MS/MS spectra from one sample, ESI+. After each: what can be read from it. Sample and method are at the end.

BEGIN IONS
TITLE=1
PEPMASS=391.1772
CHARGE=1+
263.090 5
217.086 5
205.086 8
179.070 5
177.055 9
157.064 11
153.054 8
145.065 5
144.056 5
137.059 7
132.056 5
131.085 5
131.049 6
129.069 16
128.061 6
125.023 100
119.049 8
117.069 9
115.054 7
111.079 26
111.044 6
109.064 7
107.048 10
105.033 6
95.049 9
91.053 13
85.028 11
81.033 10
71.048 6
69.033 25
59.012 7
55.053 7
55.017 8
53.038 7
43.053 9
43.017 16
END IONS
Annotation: Likely formula C21H26O7 ([M+H]+, ion C21H27O7+). (p = 0.97). tR 4.6 min.
Chance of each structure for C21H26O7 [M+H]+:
  9% COc1cc(C=CC=CC=CC2OC3OC(C)C(C)(O)C3(C)C2O)oc(=O)c1 (in silico)
  4% Cc1c(O)cc(=O)oc1C=CC=CC=CC1OC2OC(C)C(C)(O)C2(C)C1O (in silico)
  87% something else
Peaks:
  43.017 = C2H3O+
  43.053 = C3H7+
  53.038 = C4H5+
  55.017 = C3H3O+
  55.053 = C4H7+
  59.012 = C2H3O2+
  69.033 = C4H5O+
  71.048 = C4H7O+
  81.033 = C5H5O+
  85.028 = C4H5O2+
  95.049 = C6H7O+
  105.033 = C7H5O+
  107.048 = C7H7O+
  109.064 = C7H9O+
  111.044 = C6H7O2+
  111.079 = C7H11O+
  115.054 = C9H7+
  117.069 = C9H9+
  119.049 = C8H7O+
  125.023 = C6H5O3+
  129.069 = C10H9+
  131.049 = C9H7O+
  131.085 = C10H11+
  137.059 = C8H9O2+
  145.065 = C10H9O+
  153.054 = C8H9O3+
  157.064 = C11H9O+
  177.055 = C10H9O3+
  179.070 = C10H11O3+
  205.086 = C12H13O3+
  217.086 = C13H13O3+
  263.090 = C14H15O5+

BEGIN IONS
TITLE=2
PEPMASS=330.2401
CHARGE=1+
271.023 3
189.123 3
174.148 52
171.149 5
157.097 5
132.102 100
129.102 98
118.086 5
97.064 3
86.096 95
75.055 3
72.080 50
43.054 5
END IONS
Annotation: Likely formula C16H31N3O4 ([M+H]+, ion C16H32N3O4+). (p = 0.94). tR 3.9 min.
Peaks:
  43.054 = C3H7+
  72.080 = C4H10N+
  86.096 = C5H12N+
  118.086 = C5H12NO2+
  129.102 = C6H13N2O+
  132.102 = C6H14NO2+
  157.097 = C7H13N2O2+
  171.149 = C9H19N2O+
  174.148 = C9H20NO2+

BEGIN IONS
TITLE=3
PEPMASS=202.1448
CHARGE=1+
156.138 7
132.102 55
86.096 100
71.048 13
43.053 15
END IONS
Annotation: Likely formula C10H19NO3 ([M+H]+, ion C10H20NO3+). Class: Carboxylic acids and derivatives. (p = 1.00). tR 3.9 min.
Peaks:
  43.053 = C3H7+
  71.048 = C4H7O+
  86.096 = C5H12N+
  132.102 = C6H14NO2+ (C4H6O lost)
  156.138 = C9H18NO+ (CH2O2 lost)

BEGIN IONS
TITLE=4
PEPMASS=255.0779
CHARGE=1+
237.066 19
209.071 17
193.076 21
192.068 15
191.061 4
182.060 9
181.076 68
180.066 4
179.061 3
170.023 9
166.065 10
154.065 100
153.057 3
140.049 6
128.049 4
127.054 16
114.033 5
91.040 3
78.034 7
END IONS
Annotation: Composition C14H11N2O3+; not identified further. (p = 1.00). tR 4.5 min.
Peaks:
  78.034 = C5H4N+
  127.054 = C10H7+
  140.049 = C10H6N+
  154.065 = C11H8N+
  166.065 = C12H8N+ (C2H3NO3 lost)
  181.076 = C12H9N2+ (C2H2O3 lost)
  182.060 = C12H8NO+ (C2H3NO2 lost)
  192.068 = C13H8N2+•
  193.076 = C13H9N2+ (CH2O3 lost)
  209.071 = C13H9N2O+ (CH2O2 lost)
  237.066 = C14H9N2O2+ (H2O lost)

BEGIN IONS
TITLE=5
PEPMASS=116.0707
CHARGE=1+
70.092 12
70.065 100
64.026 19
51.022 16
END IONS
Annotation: Likely formula C5H9NO2 ([M+H]+, ion C5H10NO2+). Class: Carboxylic acids and derivatives. (p = 0.92). tR 3.8 min.
Chance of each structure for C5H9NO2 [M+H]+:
  38% Proline, O=C(O)C1CCCN1
  3% Allylglycine, C=CCC(N)C(=O)O
  59% something else
Peaks:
  51.022 = C4H3+ (CH7NO2 lost)
  70.065 = C4H8N+ (CH2O2 lost)

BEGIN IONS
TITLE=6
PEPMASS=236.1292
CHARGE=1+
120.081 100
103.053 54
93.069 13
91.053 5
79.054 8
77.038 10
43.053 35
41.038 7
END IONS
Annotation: Likely formula C13H17NO3 ([M+H]+, ion C13H18NO3+). (p = 1.00). tR 4.3 min.
Chance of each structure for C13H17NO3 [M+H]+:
  47% 2-(2-methylpropanoylamino)-3-phenylpropanoic acid, CC(C)C(=O)NC(Cc1ccccc1)C(=O)O
  3% Phe-C4:0, CCCC(=O)NC(Cc1ccccc1)C(=O)O
  50% something else
Peaks:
  41.038 = C3H5+
  43.053 = C3H7+
  77.038 = C6H5+
  79.054 = C6H7+
  91.053 = C7H7+
  93.069 = C7H9+
  103.053 = C8H7+
  120.081 = C8H10N+

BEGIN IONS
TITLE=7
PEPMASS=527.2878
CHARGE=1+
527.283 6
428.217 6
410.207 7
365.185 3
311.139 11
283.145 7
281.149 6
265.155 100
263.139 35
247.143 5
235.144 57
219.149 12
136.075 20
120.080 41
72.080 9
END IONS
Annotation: Likely formula C28H38N4O6 ([M+H]+, ion C28H39N4O6+). Class: Polypeptides. (p = 0.98). tR 4.2 min.
Chance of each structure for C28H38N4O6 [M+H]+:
  19% CC(C)C(N)C(=O)NC(Cc1ccc(O)cc1)C(=O)NC(Cc1ccccc1)C(=O)NC(C(=O)O)C(C)C (in silico)
  81% something else
Peaks:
  72.080 = C4H10N+
  120.080 = C8H10N+
  136.075 = C8H10NO+
  219.149 = C13H19N2O+
  235.144 = C13H19N2O2+
  247.143 = C14H19N2O2+
  263.139 = C14H19N2O3+
  265.155 = C14H21N2O3+
  281.149 = C14H21N2O4+
  283.145 = C17H19N2O2+
  311.139 = C18H19N2O3+
  410.207 = C23H28N3O4+
  428.217 = C23H30N3O5+ (C5H9NO lost)
  527.283 = C28H39N4O6+ precursor

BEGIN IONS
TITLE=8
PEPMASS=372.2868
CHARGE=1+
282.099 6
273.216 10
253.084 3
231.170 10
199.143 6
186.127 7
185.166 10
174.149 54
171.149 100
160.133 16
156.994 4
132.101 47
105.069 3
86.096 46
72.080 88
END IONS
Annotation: Likely formula C19H37N3O4 ([M+H]+, ion C19H38N3O4+). (p = 0.98). tR 4.4 min.
Peaks:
  72.080 = C4H10N+
  86.096 = C5H12N+
  132.101 = C6H14NO2+
  160.133 = C8H18NO2+
  171.149 = C9H19N2O+
  174.149 = C9H20NO2+
  186.127 = C13H16N+
  199.143 = C10H19N2O2+
  231.170 = C11H23N2O3+
  273.216 = C14H29N2O3+ (C5H9NO lost)

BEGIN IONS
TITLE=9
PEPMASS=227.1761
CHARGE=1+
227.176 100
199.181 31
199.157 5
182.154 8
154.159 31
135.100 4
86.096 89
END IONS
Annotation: Likely formula C12H22N2O2 ([M+H]+, ion C12H23N2O2+). Class: Carboxylic acids and derivatives. (p = 0.96). tR 3.9 min.
Chance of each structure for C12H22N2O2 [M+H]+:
  51% Cyclo(L-leucyl-leucyl), CC(C)CC1NC(=O)C(CC(C)C)NC1=O
  4% Cyclo-(Leu-Ile), CCC(C)C1N=C(O)C(CC(C)C)N=C1O
  45% something else
Peaks:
  86.096 = C5H12N+
  154.159 = C10H20N+ (C2H3NO2 lost)
  182.154 = C11H20NO+ (CH3NO lost)
  199.181 = C11H23N2O+ (CO lost)
  227.176 = C12H23N2O2+ precursor

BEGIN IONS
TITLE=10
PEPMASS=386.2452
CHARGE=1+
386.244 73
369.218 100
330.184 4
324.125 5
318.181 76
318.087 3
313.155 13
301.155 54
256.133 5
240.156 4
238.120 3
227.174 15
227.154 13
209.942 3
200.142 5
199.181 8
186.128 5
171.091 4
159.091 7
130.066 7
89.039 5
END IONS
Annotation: Likely formula C22H31N3O3 ([M+H]+, ion C22H32N3O3+). (p = 0.93). tR 4.6 min.
Peaks:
  89.039 = C7H5+
  130.066 = C9H8N+
  159.091 = C10H11N2+
  171.091 = C11H11N2+
  186.128 = C13H16N+
  200.142 = C14H18N+
  227.154 = C15H19N2+
  227.174 = C12H23N2O2+
  256.133 = C16H18NO2+
  301.155 = C17H21N2O3+ (C5H11N lost)
  313.155 = C18H21N2O3+ (C4H11N lost)
  318.181 = C17H24N3O3+ (C5H8 lost)
  369.218 = C22H29N2O3+ (NH3 lost)
  386.244 = C22H32N3O3+ precursor

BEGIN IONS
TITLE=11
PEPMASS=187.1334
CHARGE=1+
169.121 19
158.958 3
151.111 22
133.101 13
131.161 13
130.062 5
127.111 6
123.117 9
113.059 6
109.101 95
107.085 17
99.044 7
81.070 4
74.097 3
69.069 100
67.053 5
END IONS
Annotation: Composition C10H19O3+; not identified further. (p = 1.00). tR 4.6 min.
Peaks:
  67.053 = C5H7+
  69.069 = C5H9+
  99.044 = C5H7O2+ (C5H12O lost)
  107.085 = C8H11+ (C2H8O3 lost)
  109.101 = C8H13+ (C2H6O3 lost)
  113.059 = C6H9O2+ (C4H10O lost)
  123.117 = C9H15+ (CH2O2 + H2O lost)
  127.111 = C8H15O+ (C2H4O2 lost)
  133.101 = C10H13+ (3 H2O lost)
  151.111 = C10H15O+ (2 H2O lost)
  169.121 = C10H17O2+ (H2O lost)

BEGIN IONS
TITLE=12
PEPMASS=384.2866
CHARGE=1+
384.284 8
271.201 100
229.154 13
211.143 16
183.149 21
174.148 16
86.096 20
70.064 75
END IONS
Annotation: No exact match. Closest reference: diprotin A, CCC(C)C(N)C(=O)N1CCCC1C(=O)NC(C(=O)O)C(C)CC ([M+H]+ 342.2387), shifted by +42.0470 (+C3H6). Likely C20H37N3O4, observed as [M+H]+. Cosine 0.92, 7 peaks. tR 4.4 min.
Peaks:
  70.064 = C4H8N+
  86.096 = C5H12N+
  174.148 = C9H20NO2+
  183.149 = C10H19N2O+
  211.143 = C11H19N2O2+
  229.154 = C11H21N2O3+
  271.201 = C14H27N2O3+
  384.284 = C20H38N3O4+ precursor

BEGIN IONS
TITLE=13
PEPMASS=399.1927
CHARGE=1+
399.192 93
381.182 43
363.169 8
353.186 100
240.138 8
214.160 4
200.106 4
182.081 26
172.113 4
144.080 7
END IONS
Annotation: Likely formula C22H26N2O5 ([M+H]+, ion C22H27N2O5+). (p = 0.98). tR 3.8 min.
Peaks:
  144.080 = C10H10N+
  182.081 = C9H12NO3+
  200.106 = C13H14NO+
  240.138 = C16H18NO+
  353.186 = C21H25N2O3+ (CH2O2 lost)
  363.169 = C22H23N2O3+ (2 H2O lost)
  381.182 = C22H25N2O4+ (H2O lost)
  399.192 = C22H27N2O5+ precursor

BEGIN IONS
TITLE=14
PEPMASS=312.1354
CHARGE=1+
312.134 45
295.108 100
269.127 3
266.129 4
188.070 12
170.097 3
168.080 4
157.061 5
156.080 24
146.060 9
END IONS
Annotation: Likely formula C17H17N3O3 ([M+H]+, ion C17H18N3O3+). (p = 0.82). tR 4.4 min.
Peaks:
  146.060 = C9H8NO+
  156.080 = C11H10N+
  157.061 = C6H9N2O3+
  188.070 = C11H10NO2+
  266.129 = C16H16N3O+ (CH2O2 lost)
  295.108 = C17H15N2O3+ (NH3 lost)
  312.134 = C17H18N3O3+ precursor

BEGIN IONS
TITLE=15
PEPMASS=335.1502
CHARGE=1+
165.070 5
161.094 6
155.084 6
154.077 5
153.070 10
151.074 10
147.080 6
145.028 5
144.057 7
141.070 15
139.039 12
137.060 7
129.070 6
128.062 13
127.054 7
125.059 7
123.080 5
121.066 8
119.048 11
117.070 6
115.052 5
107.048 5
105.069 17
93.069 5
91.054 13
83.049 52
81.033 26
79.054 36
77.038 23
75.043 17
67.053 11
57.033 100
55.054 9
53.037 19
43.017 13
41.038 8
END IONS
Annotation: Likely formula C18H22O6 ([M+H]+, ion C18H23O6+). (p = 0.96). tR 4.3 min.
Chance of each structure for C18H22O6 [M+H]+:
  28% Asteltoxin G, COc1cc(=O)oc(C=CC=CC=CC2OCC(C)(O)C2O)c1C
  5% COc1cc(C=CC=CC=CC2OCC(C)(O)C2O)oc(=O)c1C (in silico)
  67% something else
Peaks:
  41.038 = C3H5+
  43.017 = C2H3O+
  55.054 = C4H7+
  57.033 = C3H5O+
  67.053 = C5H7+
  75.043 = C3H7O2+
  77.038 = C6H5+
  79.054 = C6H7+
  81.033 = C5H5O+
  83.049 = C5H7O+
  91.054 = C7H7+
  93.069 = C7H9+
  105.069 = C8H9+
  107.048 = C7H7O+
  117.070 = C9H9+
  119.048 = C8H7O+
  123.080 = C8H11O+
  125.059 = C7H9O2+
  127.054 = C10H7+
  128.062 = C10H8+•
  129.070 = C10H9+
  137.060 = C8H9O2+
  139.039 = C7H7O3+
  141.070 = C11H9+
  145.028 = C9H5O2+
  147.080 = C10H11O+
  151.074 = C9H11O2+
  153.070 = C12H9+
  155.084 = C12H11+
  165.070 = C13H9+

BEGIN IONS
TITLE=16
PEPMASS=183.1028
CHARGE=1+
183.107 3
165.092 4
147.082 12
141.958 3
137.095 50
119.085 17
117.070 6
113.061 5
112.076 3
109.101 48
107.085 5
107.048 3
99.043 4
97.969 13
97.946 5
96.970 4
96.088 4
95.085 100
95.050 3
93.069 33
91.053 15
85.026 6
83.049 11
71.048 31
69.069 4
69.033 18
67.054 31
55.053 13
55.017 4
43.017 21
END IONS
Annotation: Likely formula C10H14O3 ([M+H]+, ion C10H15O3+). (p = 0.96). tR 4.0 min.
Peaks:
  43.017 = C2H3O+
  55.053 = C4H7+
  67.054 = C5H7+
  69.033 = C4H5O+
  71.048 = C4H7O+
  83.049 = C5H7O+
  91.053 = C7H7+ (C3H8O3 lost)
  93.069 = C7H9+ (C3H6O3 lost)
  95.085 = C7H11+ (C3H4O3 lost)
  99.043 = C5H7O2+ (C5H8O lost)
  107.085 = C8H11+ (C2H4O3 lost)
  109.101 = C8H13+ (C2H2O3 lost)
  117.070 = C9H9+ (CH6O3 lost)
  119.085 = C9H11+ (CH2O2 + H2O lost)
  137.095 = C9H13O+ (CH2O2 lost)

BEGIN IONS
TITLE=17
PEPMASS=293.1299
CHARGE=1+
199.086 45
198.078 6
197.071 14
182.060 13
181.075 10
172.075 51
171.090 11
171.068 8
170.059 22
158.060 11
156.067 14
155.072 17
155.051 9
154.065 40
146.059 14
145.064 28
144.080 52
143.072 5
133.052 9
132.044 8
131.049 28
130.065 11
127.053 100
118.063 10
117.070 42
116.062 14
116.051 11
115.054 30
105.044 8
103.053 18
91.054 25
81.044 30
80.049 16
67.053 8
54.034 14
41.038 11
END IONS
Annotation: Likely formula C18H16N2O2 ([M+H]+, ion C18H17N2O2+). (p = 0.97). tR 4.6 min.
Chance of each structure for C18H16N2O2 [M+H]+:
  44% 4-({5-[(4-hydroxyphenyl)methyl]pyrazin-2-yl}methyl)phenol, Oc1ccc(Cc2cnc(Cc3ccc(O)cc3)cn2)cc1
  56% something else
Peaks:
  41.038 = C3H5+
  54.034 = C3H4N+
  67.053 = C5H7+
  80.049 = C5H6N+
  81.044 = C4H5N2+
  91.054 = C7H7+
  103.053 = C8H7+
  105.044 = C6H5N2+
  115.054 = C9H7+
  116.062 = C9H8+•
  117.070 = C9H9+
  127.053 = C10H7+
  130.065 = C9H8N+
  131.049 = C9H7O+
  132.044 = C8H6NO+
  144.080 = C10H10N+
  145.064 = C10H9O+
  146.059 = C9H8NO+
  154.065 = C11H8N+
  155.072 = C11H9N+•
  158.060 = C10H8NO+
  170.059 = C11H8NO+
  171.090 = C11H11N2+
  172.075 = C11H10NO+
  181.075 = C12H9N2+
  182.060 = C12H8NO+
  197.071 = C12H9N2O+ (C6H8O lost)
  199.086 = C12H11N2O+ (C6H6O lost)

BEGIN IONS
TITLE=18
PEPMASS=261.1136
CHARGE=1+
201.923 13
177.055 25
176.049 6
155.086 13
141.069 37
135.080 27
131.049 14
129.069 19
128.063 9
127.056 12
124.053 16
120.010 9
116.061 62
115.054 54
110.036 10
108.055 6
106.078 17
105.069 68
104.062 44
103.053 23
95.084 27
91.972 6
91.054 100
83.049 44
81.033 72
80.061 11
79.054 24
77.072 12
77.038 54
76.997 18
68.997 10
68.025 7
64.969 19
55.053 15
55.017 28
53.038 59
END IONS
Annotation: Composition C15H17O4+; not identified further. (p = 0.99). tR 4.5 min.
Peaks:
  53.038 = C4H5+
  55.017 = C3H3O+
  55.053 = C4H7+
  68.997 = C3HO2+
  77.038 = C6H5+
  79.054 = C6H7+
  81.033 = C5H5O+
  83.049 = C5H7O+
  91.054 = C7H7+
  104.062 = C8H8+•
  105.069 = C8H9+
  106.078 = C8H10+•
  110.036 = C6H6O2+•
  115.054 = C9H7+
  116.061 = C9H8+•
  124.053 = C7H8O2+•
  129.069 = C10H9+
  131.049 = C9H7O+
  135.080 = C9H11O+
  141.069 = C11H9+

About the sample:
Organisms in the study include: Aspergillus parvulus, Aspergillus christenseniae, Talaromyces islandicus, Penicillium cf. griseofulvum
Mass spectrometer: 6545 Q-TOF LC/MS
Study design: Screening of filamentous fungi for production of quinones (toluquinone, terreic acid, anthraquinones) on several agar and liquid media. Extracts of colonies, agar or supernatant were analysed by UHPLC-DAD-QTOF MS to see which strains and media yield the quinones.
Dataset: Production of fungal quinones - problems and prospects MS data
